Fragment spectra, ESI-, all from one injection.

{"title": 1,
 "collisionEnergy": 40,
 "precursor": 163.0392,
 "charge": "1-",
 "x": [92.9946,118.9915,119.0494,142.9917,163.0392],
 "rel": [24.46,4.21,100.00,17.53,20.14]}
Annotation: C9H7O3-; most likely C9H8O3 as [M-H]-. No structure assigned. Confidence 0.99. Eluted at 345 s.
Chance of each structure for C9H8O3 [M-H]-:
  3-hydroxycinnamic acid, O=C(O)C=Cc1cccc(O)c1, p=0.07
  4-Acetylbenzoic acid, CC(=O)c1ccc(C(=O)O)cc1, p=0.05
  3-oxo-3-phenylpropionic acid, O=C(O)CC(=O)c1ccccc1, p=0.05
  p-coumaric acid, O=C(O)C=Cc1ccc(O)cc1, p=0.04
  none of these, p=0.79
Assigned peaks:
  119.0494: C8H7O- (loss of CO2)
  163.0392: C9H7O3- precursor

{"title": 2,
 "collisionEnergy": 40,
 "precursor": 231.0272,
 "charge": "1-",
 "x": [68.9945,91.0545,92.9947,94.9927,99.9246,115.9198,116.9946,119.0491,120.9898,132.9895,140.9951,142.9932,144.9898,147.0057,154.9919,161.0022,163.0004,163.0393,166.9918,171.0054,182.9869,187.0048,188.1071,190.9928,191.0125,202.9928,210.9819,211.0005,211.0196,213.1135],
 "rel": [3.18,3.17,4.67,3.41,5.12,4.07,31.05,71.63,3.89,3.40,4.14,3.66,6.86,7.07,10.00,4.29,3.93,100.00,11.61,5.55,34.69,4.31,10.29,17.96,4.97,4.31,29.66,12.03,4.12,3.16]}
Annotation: Ion formula C10H8NaO5-; adduct and structure open. This ion alone may not settle the call. Confidence 0.98. Eluted at 345 s.
Assigned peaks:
  92.9947: C3H2NaO2-
  119.0491: C8H7O-
  147.0057: C6H4NaO3- (loss of C4H4O2)
  163.0393: C9H7O3- (loss of CHNaO2)

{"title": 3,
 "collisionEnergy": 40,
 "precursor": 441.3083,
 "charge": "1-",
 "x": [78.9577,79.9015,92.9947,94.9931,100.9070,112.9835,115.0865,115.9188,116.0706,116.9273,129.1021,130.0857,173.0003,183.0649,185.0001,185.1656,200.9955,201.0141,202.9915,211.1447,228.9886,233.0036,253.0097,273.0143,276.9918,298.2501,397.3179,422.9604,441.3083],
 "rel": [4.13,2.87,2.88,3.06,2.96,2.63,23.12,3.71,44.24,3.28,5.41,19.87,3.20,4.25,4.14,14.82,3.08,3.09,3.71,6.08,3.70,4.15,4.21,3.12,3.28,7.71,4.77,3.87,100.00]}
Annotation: C22H41N4O5-; most likely C22H42N4O5 as [M-H]-. No structure assigned. Confidence 0.96. Eluted at 345 s.
Assigned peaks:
  115.0865: C5H11N2O-
  116.0706: C5H10NO2-
  129.1021: C6H13N2O-
  130.0857: C6H12NO2-
  183.0649: C9H11O4-
  185.1656: C10H21N2O-
  211.1447: C11H19N2O2-
  397.3179: C21H41N4O3- (loss of CO2)
  441.3083: C22H41N4O5- precursor

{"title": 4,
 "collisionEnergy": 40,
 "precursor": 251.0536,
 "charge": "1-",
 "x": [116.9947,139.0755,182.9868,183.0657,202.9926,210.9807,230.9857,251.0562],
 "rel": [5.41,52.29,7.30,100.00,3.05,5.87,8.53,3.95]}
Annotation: Ion formula C10H12NaO6-; adduct and structure open. This ion alone may not settle the call. Confidence 0.98. Eluted at 346 s.
Assigned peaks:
  139.0755: C8H11O2-
  183.0657: C9H11O4- (loss of CHNaO2)

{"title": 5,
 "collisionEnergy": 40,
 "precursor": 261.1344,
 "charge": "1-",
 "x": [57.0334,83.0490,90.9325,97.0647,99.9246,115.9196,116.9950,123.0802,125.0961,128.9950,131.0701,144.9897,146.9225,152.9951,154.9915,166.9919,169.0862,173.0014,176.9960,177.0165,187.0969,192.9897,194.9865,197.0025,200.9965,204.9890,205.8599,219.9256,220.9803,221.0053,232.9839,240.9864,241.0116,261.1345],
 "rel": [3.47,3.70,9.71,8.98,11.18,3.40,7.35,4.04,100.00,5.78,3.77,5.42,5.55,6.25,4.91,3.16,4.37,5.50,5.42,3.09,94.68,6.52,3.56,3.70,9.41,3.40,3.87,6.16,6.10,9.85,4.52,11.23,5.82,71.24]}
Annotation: Ion formula C12H21O6-; adduct and structure open. Confidence 1.00. Eluted at 346 s.
Assigned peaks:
  97.0647: C6H9O-
  123.0802: C8H11O-
  125.0961: C8H13O-
  169.0862: C9H13O3- (loss of C3H8O3)
  187.0969: C9H15O4- (loss of C3H6O2)
  261.1345: C12H21O6- precursor

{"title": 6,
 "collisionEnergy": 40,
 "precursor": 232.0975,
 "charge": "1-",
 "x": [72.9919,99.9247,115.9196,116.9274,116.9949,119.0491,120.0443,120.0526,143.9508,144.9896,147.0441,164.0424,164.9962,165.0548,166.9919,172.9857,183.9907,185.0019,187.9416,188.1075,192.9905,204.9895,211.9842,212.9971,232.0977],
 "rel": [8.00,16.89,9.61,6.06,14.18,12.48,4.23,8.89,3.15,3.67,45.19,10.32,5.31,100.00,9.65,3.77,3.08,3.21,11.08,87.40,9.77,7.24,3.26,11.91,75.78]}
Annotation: C13H14NO3-; most likely C13H15NO3 as [M-H]-. No structure assigned. Confidence 0.90. Eluted at 346 s.
Assigned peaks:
  72.9919: C2HO3-
  119.0491: C8H7O-
  120.0443: C7H6NO-
  147.0441: C9H7O2- (loss of C4H7NO)
  165.0548: C9H9O3- (loss of C4H5N)
  188.1075: C12H14NO- (loss of CO2)
  232.0977: C13H14NO3- precursor

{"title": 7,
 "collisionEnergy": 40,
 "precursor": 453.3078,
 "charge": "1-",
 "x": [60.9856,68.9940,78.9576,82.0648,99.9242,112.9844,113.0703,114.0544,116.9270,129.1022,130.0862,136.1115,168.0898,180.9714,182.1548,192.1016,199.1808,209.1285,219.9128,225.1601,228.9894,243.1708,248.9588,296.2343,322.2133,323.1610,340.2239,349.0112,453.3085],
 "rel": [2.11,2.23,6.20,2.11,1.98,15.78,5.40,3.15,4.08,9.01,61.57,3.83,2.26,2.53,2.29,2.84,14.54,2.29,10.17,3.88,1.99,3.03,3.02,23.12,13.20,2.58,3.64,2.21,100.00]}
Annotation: Ion formula C23H41N4O5-; adduct and structure open. Confidence 1.00. Eluted at 348 s.
Assigned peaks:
  114.0544: C5H8NO2-
  129.1022: C6H13N2O-
  130.0862: C6H12NO2-
  136.1115: C9H14N-
  192.1016: C11H14NO2-
  199.1808: C11H23N2O-
  225.1601: C12H21N2O2-
  243.1708: C12H23N2O3-
  323.1610: C16H23N2O5-
  453.3085: C23H41N4O5- precursor

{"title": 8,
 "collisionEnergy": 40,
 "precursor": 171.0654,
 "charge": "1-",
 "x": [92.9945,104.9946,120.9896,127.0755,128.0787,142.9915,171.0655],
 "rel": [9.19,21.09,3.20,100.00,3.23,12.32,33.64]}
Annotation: C8H11O4-; most likely C8H12O4 as [M-H]-. No structure assigned. Confidence 0.97. Eluted at 348 s.
Chance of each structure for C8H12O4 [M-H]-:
  1,4-Cyclohexanedicarboxylic acid, O=C(O)C1CCC(C(=O)O)CC1, p=0.30
  1,3-Cyclohexanedicarboxylic acid, O=C(O)C1CCCC(C(=O)O)C1, p=0.06
  cyclohexane-1,1-dicarboxylic acid, O=C(O)C1(C(=O)O)CCCCC1, p=0.05
  1,2-Cyclohexanedicarboxylic acid, O=C(O)C1CCCCC1C(=O)O, p=0.04
  none of these, p=0.55
Assigned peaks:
  127.0755: C7H11O2- (loss of CO2)
  171.0655: C8H11O4- precursor

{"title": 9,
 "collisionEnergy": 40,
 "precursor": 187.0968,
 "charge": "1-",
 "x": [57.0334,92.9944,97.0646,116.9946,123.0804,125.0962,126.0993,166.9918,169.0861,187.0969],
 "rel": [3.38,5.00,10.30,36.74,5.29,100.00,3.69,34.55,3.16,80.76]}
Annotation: Ion formula C9H15O4-; adduct and structure open. Possibly formed in the source. Confidence 0.95. Eluted at 351 s.
Assigned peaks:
  97.0646: C6H9O- (loss of C3H6O3)
  123.0804: C8H11O- (loss of CH2O2 + H2O)
  125.0962: C8H13O- (loss of CH2O3)
  187.0969: C9H15O4- precursor

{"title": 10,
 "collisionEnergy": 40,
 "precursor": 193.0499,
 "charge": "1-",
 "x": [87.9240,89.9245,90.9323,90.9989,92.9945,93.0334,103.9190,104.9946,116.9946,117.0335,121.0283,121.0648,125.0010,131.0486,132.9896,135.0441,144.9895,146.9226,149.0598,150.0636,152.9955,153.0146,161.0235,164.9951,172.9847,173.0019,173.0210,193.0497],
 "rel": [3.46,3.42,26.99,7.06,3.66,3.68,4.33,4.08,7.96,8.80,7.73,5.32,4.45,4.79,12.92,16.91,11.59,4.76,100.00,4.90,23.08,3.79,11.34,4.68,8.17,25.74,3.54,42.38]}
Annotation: C10H9O4-; most likely C10H10O4 as [M-H]-. No structure assigned. Confidence 0.90. Eluted at 352 s.
Assigned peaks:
  117.0335: C8H5O- (loss of C2H4O3)
  121.0283: C7H5O2- (loss of C3H4O2)
  121.0648: C8H9O- (loss of C2O3)
  131.0486: C9H7O- (loss of CH2O3)
  135.0441: C8H7O2- (loss of C2H2O2)
  149.0598: C9H9O2- (loss of CO2)
  161.0235: C9H5O3- (loss of CH4O)
  193.0497: C10H9O4- precursor

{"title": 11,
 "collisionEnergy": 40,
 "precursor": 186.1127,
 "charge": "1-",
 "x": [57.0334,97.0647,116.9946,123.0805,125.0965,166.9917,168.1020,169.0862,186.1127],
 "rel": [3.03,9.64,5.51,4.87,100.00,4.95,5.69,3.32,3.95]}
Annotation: Ion formula C9H16NO3-; adduct and structure open. Confidence 0.92. Eluted at 354 s.
Assigned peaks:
  97.0647: C6H9O- (loss of C3H7NO2)
  123.0805: C8H11O- (loss of CH5NO2)
  125.0965: C8H13O- (loss of CH3NO2)
  168.1020: C9H14NO2- (loss of H2O)
  186.1127: C9H16NO3- precursor

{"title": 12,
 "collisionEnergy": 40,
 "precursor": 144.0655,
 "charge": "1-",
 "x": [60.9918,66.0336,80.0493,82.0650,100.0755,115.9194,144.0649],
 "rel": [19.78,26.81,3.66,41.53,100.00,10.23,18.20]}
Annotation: C6H10NO3-; most likely C6H11NO3 as [M-H]-. No structure assigned. Confidence 0.97. Eluted at 356 s.
Chance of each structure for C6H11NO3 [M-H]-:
  2-(hydroxyimino)isohexanoic acid, CC(C)CC(=NO)C(=O)O, p=0.37
  none of these, p=0.63
Assigned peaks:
  60.9918: CHO3- (loss of C5H9N)
  66.0336: C4H4N- (loss of C2H6O3)
  82.0650: C5H8N- (loss of CH2O3)
  100.0755: C5H10NO- (loss of CO2)
  144.0649: C6H10NO3- precursor

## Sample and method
Sample origin: Edwardsiella tarda
Mass spectrometer: Agilent 6470A
Medium: M9 minimal medium
Strain: ATCC 15947
Time: 5 h
Treatment: exogenous L-arginine
Material: Bacterial cells
This injection: sample source: Wild-type
Study: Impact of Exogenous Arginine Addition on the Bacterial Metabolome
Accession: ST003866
